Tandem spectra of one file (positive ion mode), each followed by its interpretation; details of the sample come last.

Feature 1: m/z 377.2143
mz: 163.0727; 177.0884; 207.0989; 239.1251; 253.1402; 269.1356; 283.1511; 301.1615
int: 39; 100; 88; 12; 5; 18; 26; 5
assignment: -; -; -; C8H19N2O6+ loss of C6H10N4; C9H21N2O6+ loss of C5H8N4; -; -; -
Annotation?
[M+H]+ of C14H28N6O6; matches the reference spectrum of COCN(CO)c1nc(N(COC)COC)nc(N(COC)COC)n1. RT 7.2 min.

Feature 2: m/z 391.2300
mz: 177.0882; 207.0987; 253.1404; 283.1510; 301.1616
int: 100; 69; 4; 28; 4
assignment: -; -; C9H21N2O6+ loss of C6H10N4; -; -
Identity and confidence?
Level 2: Hexa(methoxymethyl)melamine | C15H30N6O6 | [M+H]+ | COCN(COC)c1nc(N(COC)COC)nc(N(COC)COC)n1. RT 7.2 min.

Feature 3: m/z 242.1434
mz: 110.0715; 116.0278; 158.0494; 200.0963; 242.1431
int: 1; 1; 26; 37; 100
assignment: -; -; -; C7H14N5S+ loss of C3H6; C10H20N5S+ precursor
Identity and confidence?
[M+H]+ of C10H19N5S: Prometryn, CSc1nc(NC(C)C)nc(NC(C)C)n1. Confidence 0.95. RT 7.3 min.
Structure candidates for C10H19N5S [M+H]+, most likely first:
- Prometryn, CSc1nc(NC(C)C)nc(NC(C)C)n1: 95%
- none of these: 5%

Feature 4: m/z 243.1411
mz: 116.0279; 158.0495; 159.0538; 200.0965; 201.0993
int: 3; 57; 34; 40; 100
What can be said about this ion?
Not annotated. RT 7.3 min.

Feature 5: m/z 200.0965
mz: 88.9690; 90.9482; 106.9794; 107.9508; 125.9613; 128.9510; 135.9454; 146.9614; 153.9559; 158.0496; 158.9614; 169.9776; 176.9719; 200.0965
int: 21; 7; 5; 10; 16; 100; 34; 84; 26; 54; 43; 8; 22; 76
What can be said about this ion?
No annotation. RT 7.3 min.

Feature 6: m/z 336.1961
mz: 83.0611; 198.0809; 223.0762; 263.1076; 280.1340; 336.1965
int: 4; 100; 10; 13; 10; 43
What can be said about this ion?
No annotation. RT 7.3 min.

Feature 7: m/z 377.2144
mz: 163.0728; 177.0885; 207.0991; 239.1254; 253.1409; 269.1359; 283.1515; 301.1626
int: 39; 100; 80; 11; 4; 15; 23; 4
assignment: -; -; -; C8H19N2O6+ loss of C6H10N4; C9H21N2O6+ loss of C5H8N4; -; C11H19N6O3+ loss of C3H10O3; C11H21N6O4+ loss of C3H8O2
Annotation?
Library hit: COCN(CO)c1nc(N(COC)COC)nc(N(COC)COC)n1; C14H28N6O6; [M+H]+. A positional isomer or stereoisomer could give the same spectrum. RT 7.3 min.

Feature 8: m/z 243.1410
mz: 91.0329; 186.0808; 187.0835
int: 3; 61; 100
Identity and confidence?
Unknown. RT 7.4 min.

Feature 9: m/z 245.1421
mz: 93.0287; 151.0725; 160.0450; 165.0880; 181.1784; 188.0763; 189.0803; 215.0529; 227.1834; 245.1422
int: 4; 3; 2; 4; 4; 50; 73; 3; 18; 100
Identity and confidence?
Unknown. RT 7.4 min.

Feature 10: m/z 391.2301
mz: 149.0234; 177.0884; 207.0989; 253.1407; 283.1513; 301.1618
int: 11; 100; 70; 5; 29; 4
assignment: -; -; -; C9H21N2O6+ loss of C6H10N4; -; C11H21N6O4+ loss of C4H10O2
Annotation?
Level 2: Hexa(methoxymethyl)melamine | C15H30N6O6 | [M+H]+ | COCN(COC)c1nc(N(COC)COC)nc(N(COC)COC)n1. RT 7.4 min.

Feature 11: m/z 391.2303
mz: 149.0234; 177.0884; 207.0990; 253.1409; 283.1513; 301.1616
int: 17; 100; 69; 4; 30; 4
assignment: -; -; -; C9H21N2O6+ loss of C6H10N4; -; -
What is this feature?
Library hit: Hexa(methoxymethyl)melamine; C15H30N6O6; [M+H]+; COCN(COC)c1nc(N(COC)COC)nc(N(COC)COC)n1. No standard was run, so an isomer is possible. RT 7.5 min.

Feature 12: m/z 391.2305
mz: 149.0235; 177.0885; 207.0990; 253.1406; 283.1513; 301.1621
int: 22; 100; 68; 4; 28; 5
assignment: -; -; -; C9H21N2O6+ loss of C6H10N4; -; C11H21N6O4+ loss of C4H10O2
Which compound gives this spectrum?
C15H30N6O6, seen as [M+H]+. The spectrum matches Hexa(methoxymethyl)melamine, COCN(COC)c1nc(N(COC)COC)nc(N(COC)COC)n1 (MSI level 2). RT 7.6 min.

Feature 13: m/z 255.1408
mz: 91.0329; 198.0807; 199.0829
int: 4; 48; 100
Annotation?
Unknown. RT 7.6 min.

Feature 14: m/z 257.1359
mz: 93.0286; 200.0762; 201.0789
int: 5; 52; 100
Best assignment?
No confident match or formula. RT 7.6 min.

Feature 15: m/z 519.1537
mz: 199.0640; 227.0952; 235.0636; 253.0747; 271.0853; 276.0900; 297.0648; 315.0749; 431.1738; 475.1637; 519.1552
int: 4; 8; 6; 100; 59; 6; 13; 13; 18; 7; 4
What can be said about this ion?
No confident match or formula. RT 7.7 min.

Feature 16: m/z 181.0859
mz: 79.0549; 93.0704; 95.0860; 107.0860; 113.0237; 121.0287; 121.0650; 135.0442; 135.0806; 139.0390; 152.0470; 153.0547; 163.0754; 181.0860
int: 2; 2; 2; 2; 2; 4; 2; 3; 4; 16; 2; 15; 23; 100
assignment: C6H7+ loss of C4H6O3; C7H9+ loss of C3H4O3; C7H11+ loss of C3H2O3; C8H11+ loss of C2H2O3; C5H5O3+ loss of C5H8; C7H5O2+ loss of C3H8O; C8H9O+ loss of C2H4O2; C8H7O2+ loss of C2H6O; C9H11O+ loss of CH2O2; C7H7O3+ loss of C3H6; -; C8H9O3+ loss of C2H4; C10H11O2+ loss of H2O; C10H13O3+ precursor
Annotation?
Ion formula C10H13O3+; adduct and structure open. Confidence 1.00. RT 7.7 min.

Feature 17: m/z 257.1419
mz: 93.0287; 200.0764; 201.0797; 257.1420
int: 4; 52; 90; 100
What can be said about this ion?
Unassigned. RT 7.7 min.

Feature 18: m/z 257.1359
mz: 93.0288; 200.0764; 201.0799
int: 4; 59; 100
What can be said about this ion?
Unknown. RT 7.8 min.

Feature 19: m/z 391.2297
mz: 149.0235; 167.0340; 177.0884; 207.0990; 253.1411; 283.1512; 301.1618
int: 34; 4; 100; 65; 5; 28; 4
assignment: -; -; -; -; C9H21N2O6+ loss of C6H10N4; -; C11H21N6O4+ loss of C4H10O2
Which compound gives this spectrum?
Putatively Hexa(methoxymethyl)melamine (C15H30N6O6, [M+H]+): COCN(COC)c1nc(N(COC)COC)nc(N(COC)COC)n1. RT 7.8 min.

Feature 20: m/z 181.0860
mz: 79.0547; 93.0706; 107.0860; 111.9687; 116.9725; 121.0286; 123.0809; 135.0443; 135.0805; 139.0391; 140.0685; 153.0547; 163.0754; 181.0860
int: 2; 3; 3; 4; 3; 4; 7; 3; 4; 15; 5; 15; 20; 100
assignment: C6H7+ loss of C4H6O3; C7H9+ loss of C3H4O3; C8H11+ loss of C2H2O3; -; -; C7H5O2+ loss of C3H8O; C8H11O+ loss of C2H2O2; C8H7O2+ loss of C2H6O; C9H11O+ loss of CH2O2; C7H7O3+ loss of C3H6; -; C8H9O3+ loss of C2H4; C10H11O2+ loss of H2O; C10H13O3+ precursor
What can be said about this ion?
Ion formula C10H13O3+; adduct and structure open. Confidence 1.00. RT 7.8 min.

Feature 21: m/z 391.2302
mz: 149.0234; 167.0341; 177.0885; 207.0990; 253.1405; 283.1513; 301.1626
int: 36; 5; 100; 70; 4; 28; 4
assignment: -; -; -; -; C9H21N2O6+ loss of C6H10N4; -; C11H21N6O4+ loss of C4H10O2
What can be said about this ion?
Putatively Hexa(methoxymethyl)melamine (C15H30N6O6, [M+H]+): COCN(COC)c1nc(N(COC)COC)nc(N(COC)COC)n1 Stereochemistry is not determined. RT 7.9 min.

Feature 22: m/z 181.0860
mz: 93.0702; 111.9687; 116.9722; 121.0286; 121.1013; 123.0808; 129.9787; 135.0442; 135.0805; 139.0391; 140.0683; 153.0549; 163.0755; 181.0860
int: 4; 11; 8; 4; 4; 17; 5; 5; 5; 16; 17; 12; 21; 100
assignment: C7H9+ loss of C3H4O3; -; -; C7H5O2+ loss of C3H8O; -; C8H11O+ loss of C2H2O2; -; C8H7O2+ loss of C2H6O; C9H11O+ loss of CH2O2; C7H7O3+ loss of C3H6; -; C8H9O3+ loss of C2H4; C10H11O2+ loss of H2O; C10H13O3+ precursor
Which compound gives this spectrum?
Ion formula C10H13O3+; adduct and structure open. Confidence 0.99. RT 7.9 min.

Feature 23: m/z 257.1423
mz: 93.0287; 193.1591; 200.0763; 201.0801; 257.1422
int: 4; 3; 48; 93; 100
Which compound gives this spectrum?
Not annotated. RT 7.9 min.

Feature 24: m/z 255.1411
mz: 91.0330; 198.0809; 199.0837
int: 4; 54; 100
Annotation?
Unassigned. RT 7.9 min.

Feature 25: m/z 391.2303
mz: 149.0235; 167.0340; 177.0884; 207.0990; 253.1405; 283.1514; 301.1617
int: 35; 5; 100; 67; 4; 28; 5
assignment: -; -; -; -; C9H21N2O6+ loss of C6H10N4; -; -
Annotation?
[M+H]+, C15H30N6O6, COCN(COC)c1nc(N(COC)COC)nc(N(COC)COC)n1, Hexa(methoxymethyl)melamine [level 2] No standard was run, so an isomer is possible. RT 8.0 min.

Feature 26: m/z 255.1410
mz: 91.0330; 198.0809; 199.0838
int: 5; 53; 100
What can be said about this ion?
No annotation. RT 8.1 min.

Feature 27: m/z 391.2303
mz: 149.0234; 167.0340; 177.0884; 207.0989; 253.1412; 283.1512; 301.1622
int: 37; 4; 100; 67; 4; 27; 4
assignment: -; -; -; -; C9H21N2O6+ loss of C6H10N4; -; C11H21N6O4+ loss of C4H10O2
Best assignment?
Hexa(methoxymethyl)melamine, C15H30N6O6, [M+H]+, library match (level 2). SMILES n1c(N(COC)COC)nc(N(COC)COC)nc1N(COC)COC. RT 8.1 min.

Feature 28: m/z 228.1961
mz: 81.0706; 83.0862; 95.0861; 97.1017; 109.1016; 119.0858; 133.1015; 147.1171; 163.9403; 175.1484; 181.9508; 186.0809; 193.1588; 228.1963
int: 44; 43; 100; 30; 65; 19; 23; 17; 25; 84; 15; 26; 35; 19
assignment: C6H9+ loss of C7H17NO2; C6H11+ loss of C7H15NO2; C7H11+ loss of C6H15NO2; C7H13+ loss of C6H13NO2; C8H13+ loss of C5H13NO2; C9H11+ loss of C4H15NO2; C10H13+ loss of C3H13NO2; C11H15+ loss of C2H11NO2; -; C13H19+ loss of 2 H2O + NH3; -; -; C13H21O+ loss of H2O + NH3; C13H26NO2+ precursor
Identity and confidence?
Ion formula C13H26NO2+; adduct and structure open. Confidence 1.00. RT 8.2 min.

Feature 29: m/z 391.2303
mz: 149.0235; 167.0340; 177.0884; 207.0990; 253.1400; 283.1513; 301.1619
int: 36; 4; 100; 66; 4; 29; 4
assignment: -; -; -; -; C9H21N2O6+ loss of C6H10N4; -; C11H21N6O4+ loss of C4H10O2
What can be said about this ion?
[M+H]+, C15H30N6O6, COCN(COC)c1nc(N(COC)COC)nc(N(COC)COC)n1, Hexa(methoxymethyl)melamine [level 2]. RT 8.2 min.

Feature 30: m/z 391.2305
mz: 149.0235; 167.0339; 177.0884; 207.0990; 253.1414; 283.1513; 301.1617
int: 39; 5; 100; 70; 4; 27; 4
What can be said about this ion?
[M+H]+ of Hexa(methoxymethyl)melamine (C15H30N6O6); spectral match. COCN(COC)c1nc(N(COC)COC)nc(N(COC)COC)n1. RT 8.3 min.
